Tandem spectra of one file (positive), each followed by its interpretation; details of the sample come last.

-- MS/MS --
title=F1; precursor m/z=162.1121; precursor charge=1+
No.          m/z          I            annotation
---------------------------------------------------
1            162.112      100          precursor
2            102.091      76           C5H12NO+
3            103.039      70           C4H7O3+
4            85.029       39           C4H5O2+
5            160.133      16
6            60.083       6
7            103.094      4
8            109.076      4
9            58.068       4
10           110.075      3
11           101.060      3            C5H9O2+
12           102.064      3
13           82.056       2
14           88.021       2
ID: Composition C7H16NO3+; not identified further. (p = 1.00). Eluted at 16 s.

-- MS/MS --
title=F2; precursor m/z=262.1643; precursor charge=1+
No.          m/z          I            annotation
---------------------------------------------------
1            85.029       100          C4H5O2+
2            110.071      67
3            84.080       26           C5H10N+
4            262.163      24           precursor
5            136.076      20           C8H10NO+
6            144.100      16           C7H14NO2+
7            130.086      15           C6H12NO2+
8            129.101      13
9            86.096       11           C5H12N+
10           70.064       10           C4H8N+
11           147.113      8
12           156.075      8
13           145.049      7            C6H9O4+
14           220.109      7
ID: acylcarnitine; CAR 5:0;O; C12H23NO5; [M+H]+. Eluted at 25 s.

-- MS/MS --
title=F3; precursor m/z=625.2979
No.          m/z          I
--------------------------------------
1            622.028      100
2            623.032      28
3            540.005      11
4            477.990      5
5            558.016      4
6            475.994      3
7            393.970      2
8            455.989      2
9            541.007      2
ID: Unknown. Eluted at 248 s.

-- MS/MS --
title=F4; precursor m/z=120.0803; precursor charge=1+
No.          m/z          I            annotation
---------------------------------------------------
1            103.054      100          C8H7+
2            91.054       39           C7H7+
3            105.045      23
4            77.039       21           C6H5+
5            120.081      13           precursor
6            102.047      12
7            104.057      11
8            95.051       11
9            118.065      6
10           93.070       4            C7H9+
ID: Composition C8H10N+; not identified further. (p = 1.00). Eluted at 30 s.

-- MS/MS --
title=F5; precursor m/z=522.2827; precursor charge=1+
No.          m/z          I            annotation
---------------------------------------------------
1            337.274      100          C21H37O3+
2            338.277      29
3            173.021      16           C3H10O6P+
4            350.270      14
5            155.009      13           C3H8O5P+
6            98.984       10           H4O4P+
7            263.237      9            C18H31O+
8            88.039       8            C3H6NO2+
9            95.086       5            C7H11+
10           109.101      4            C8H13+
11           351.274      3
12           123.116      3
13           147.116      3
14           339.282      3
ID: Composition C24H45NO9P+; not identified further. Likely class: Glycerophospholipids. (p = 1.00). Eluted at 399 s.

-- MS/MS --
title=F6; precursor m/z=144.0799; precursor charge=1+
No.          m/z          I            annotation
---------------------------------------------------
1            144.081      100          precursor
2            115.054      78           C9H7+
3            117.058      54           C8H7N+•
4            91.054       21           C7H7+
5            142.062      16
6            116.060      15
7            128.048      10
8            103.056      8
9            118.063      7
10           89.037       5
11           90.047       5
ID: Composition C10H10N+; not identified further. Likely class: Indoles and derivatives. (p = 1.00). Eluted at 74 s.

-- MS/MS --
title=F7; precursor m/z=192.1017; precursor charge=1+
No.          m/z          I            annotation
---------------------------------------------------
1            192.102      100          precursor
2            150.090      60           C9H12NO+
3            134.060      44           C8H8NO+
4            181.074      32
5            108.080      23           C7H10N+
6            164.068      9
7            122.059      8
8            106.064      7            C7H8N+
9            174.091      6            C11H12NO+
10           107.072      5
11           132.080      5            C9H10N+
12           139.065      5
13           149.083      5
14           151.092      4
ID: Composition C11H14NO2+; not identified further. (p = 1.00). Eluted at 161 s.

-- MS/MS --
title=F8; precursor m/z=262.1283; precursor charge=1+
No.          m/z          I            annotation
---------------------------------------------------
1            85.028       100          C4H5O2+
2            262.128      32           precursor
3            144.102      28           C7H14NO2+
4            110.071      25
5            101.023      16           C4H5O3+
6            130.049      13           C5H8NO3+
7            103.039      11           C4H7O3+
8            84.081       10           C5H10N+
9            183.111      10
10           129.078      6
11           164.082      6
12           86.096       6            C5H12N+
13           111.091      5
14           73.028       5            C3H5O2+
ID: CAR 4:1;O2, C11H19NO6, [M+H]+; acylcarnitine by its class-specific fragments. Only the carbons, unsaturation and extra oxygens of the chain are known. Eluted at 20 s.

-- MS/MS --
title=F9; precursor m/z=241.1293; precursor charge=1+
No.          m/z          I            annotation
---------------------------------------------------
1            109.076      100          C6H9N2+
2            170.092      49           C7H12N3O2+ (*NC(Cc1cncn1C)C(=O)O)
3            126.102      44           C6H12N3+
4            153.065      41           C7H9N2O2+ (*C(Cc1cncn1C)C(=O)O)
5            96.068       37
6            124.087      19           C6H10N3+
7            241.128      13           precursor
8            97.075       11           C5H9N2+ (*Cc1cncn1C)
9            135.054      10           C7H7N2O+
10           95.060       10           C5H7N2+ (*Cc1cncn1C)
11           168.113      8            C8H14N3O+
12           150.103      8            C8H12N3+
13           110.074      7
14           125.071      6            C6H9N2O+
ID: [M+H]+ of Anserine (C10H16N4O3); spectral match. C(N)CC(=O)NC(Cc1cncn1C)C(=O)O. Eluted at 13 s.

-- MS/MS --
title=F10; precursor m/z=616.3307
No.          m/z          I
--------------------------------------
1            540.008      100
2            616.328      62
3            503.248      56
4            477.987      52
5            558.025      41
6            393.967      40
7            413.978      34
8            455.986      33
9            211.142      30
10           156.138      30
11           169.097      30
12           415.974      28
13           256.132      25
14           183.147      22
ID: Unknown. Eluted at 70 s.

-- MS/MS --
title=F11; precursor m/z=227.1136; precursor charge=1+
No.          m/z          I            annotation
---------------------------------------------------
1            110.071      100          C5H8N3+ histidine immonium
2            156.076      24           C6H10N3O2+
3            122.071      12           C6H8N3+
4            95.060       8            C5H7N2+
5            164.081      6            C8H10N3O+
6            93.045       5            C5H5N2+
7            111.073      4
8            83.060       4            C4H7N2+ (*Cc1cnc[nH]1)
9            181.108      2            C8H13N4O+
10           210.087      2            C9H12N3O3+
11           146.070      2            C8H8N3+
ID: [M+H]+, C9H14N4O3, NCCC(O)=NC(Cc1cnc[nH]1)C(=O)O, Carnosine [level 2]. Eluted at 12 s.

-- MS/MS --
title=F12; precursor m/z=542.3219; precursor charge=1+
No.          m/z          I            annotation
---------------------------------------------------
1            483.248      100          C23H41NaO7P+
2            184.073      98
3            104.107      41           C5H14NO+
4            484.252      28
5            542.322      17           precursor
6            146.981      16           C2H5NaO4P+
7            337.273      13           C21H37O3+
8            124.999      7
9            86.097       6            C5H12N+
10           526.328      5
11           185.076      5
12           485.253      4
13           338.276      3
14           258.111      3
ID: Composition C26H50NNaO7P+; not identified further. Likely class: Glycerophospholipids. (p = 0.97). Eluted at 409 s.

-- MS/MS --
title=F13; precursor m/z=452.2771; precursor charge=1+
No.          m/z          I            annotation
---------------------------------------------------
1            311.258      100          C19H35O3+
2            312.262      22
3            280.262      16           C18H34NO+
4            155.008      7
5            184.071      7
6            104.106      5            C5H14NO+
7            281.264      4
8            237.221      4            C16H29O+
9            93.071       4
10           121.099      3
11           135.116      3
12           124.998      3
13           219.209      2
14           196.080      2
ID: Composition C21H43NO7P+; not identified further. Likely class: Glycerophospholipids. (p = 1.00). Eluted at 393 s.

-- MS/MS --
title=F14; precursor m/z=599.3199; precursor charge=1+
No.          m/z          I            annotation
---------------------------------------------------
1            339.290      100          C21H39O3+
2            340.293      24
3            155.010      13           C3H8O5P+
4            265.252      6            C18H33O+
5            98.984       5            H4O4P+
6            173.021      4
7            335.073      3
8            261.036      3
9            341.297      3
10           95.085       2
11           135.116      2
12           121.100      2
ID: C27H52O12P+; most likely C27H51O12P as [M+H]+. No structure assigned. Likely class: Glycerophospholipids. (p = 0.99). Eluted at 412 s.

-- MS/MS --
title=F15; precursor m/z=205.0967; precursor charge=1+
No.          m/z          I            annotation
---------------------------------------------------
1            118.064      100          C8H8N+ (*c1c[nH]c2ccccc12)
2            146.059      94           C9H8NO+
3            143.072      50           C10H9N+•
4            144.080      49           C10H10N+
5            132.080      32           C9H10N+ (*Cc1c[nH]c2ccccc12)
6            142.064      27           C10H8N+
7            115.054      23           C9H7+
8            130.064      21           C9H8N+ indolylmethyl (quinolinium)
9            170.059      17           C11H8NO+
10           159.091      15           C10H11N2+ tryptophan immonium
11           117.059      14
12           188.070      14           C11H10NO2+
13           147.063      9
14           119.068      8
ID: Level 2: Tryptophan | C11H12N2O2 | [M+H]+ | NC(Cc1c[nH]c2ccccc12)C(=O)O. Eluted at 55 s.

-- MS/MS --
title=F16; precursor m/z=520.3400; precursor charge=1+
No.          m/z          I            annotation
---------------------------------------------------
1            184.073      100          C5H15NO4P+
2            104.107      21           C5H14NO+
3            520.340      19           precursor
4            124.999      8            C2H6O4P+
5            185.076      6
6            502.329      4            C26H49NO6P+
7            86.096       4            C5H12N+
8            337.274      3
9            258.110      3
ID: Lipid: LPC 18:2 (C26H50NO7P, [M+H]+). Eluted at 408 s.

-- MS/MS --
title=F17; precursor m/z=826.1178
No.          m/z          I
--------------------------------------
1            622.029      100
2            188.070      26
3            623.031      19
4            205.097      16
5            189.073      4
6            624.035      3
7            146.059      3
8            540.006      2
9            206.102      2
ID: No confident match or formula. Eluted at 57 s.

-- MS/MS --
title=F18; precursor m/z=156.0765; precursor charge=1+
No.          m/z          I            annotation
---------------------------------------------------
1            110.071      100          C5H8N3+ histidine immonium
2            83.060       42           C4H7N2+ (*Cc1cnc[nH]1)
3            93.044       34           C5H5N2+
4            82.053       17
5            81.045       11           C4H5N2+ (*Cc1cnc[nH]1)
6            95.060       7            C5H7N2+
7            111.074      4
8            94.047       2
ID: C6H9N3O2, seen as [M+H]+. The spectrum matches histidine, NC(Cc1cnc[nH]1)C(=O)O (MSI level 2). Eluted at 13 s.

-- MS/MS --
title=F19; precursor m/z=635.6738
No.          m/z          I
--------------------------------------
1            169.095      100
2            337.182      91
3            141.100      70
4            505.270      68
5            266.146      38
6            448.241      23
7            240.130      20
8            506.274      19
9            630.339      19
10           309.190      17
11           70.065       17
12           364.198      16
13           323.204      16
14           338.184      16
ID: Unknown. Eluted at 193 s.

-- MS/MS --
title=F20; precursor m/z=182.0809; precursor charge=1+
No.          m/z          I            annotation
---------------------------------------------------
1            91.054       100          C7H7+ benzyl/tropylium
2            136.075      67           C8H10NO+ tyrosine immonium
3            119.049      60           C8H7O+
4            123.044      43           C7H7O2+
5            95.049       41           C6H7O+ (*c1ccc(O)cc1)
6            107.049      21           C7H7O+ hydroxybenzyl
7            118.065      11           C8H8N+
8            120.054      8
9            127.061      6
10           137.079      6
11           92.057       6
12           153.039      6
13           109.064      5            C7H9O+ (*Cc1ccc(O)cc1)
14           147.044      5            C9H7O2+
ID: Putatively Tyrosine (C9H11NO3, [M+H]+): c1(CC(N)C(=O)O)ccc(O)cc1. Class: Organic acids and derivatives > Carboxylic acids and derivatives. Eluted at 20 s.

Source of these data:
Source given for the study: food metagenome
Instrument: maXis
Material: food and beverage
Extract: ethanol
Method: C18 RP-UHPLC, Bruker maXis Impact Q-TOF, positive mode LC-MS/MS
Dataset: Global Foodomics dataset 3500
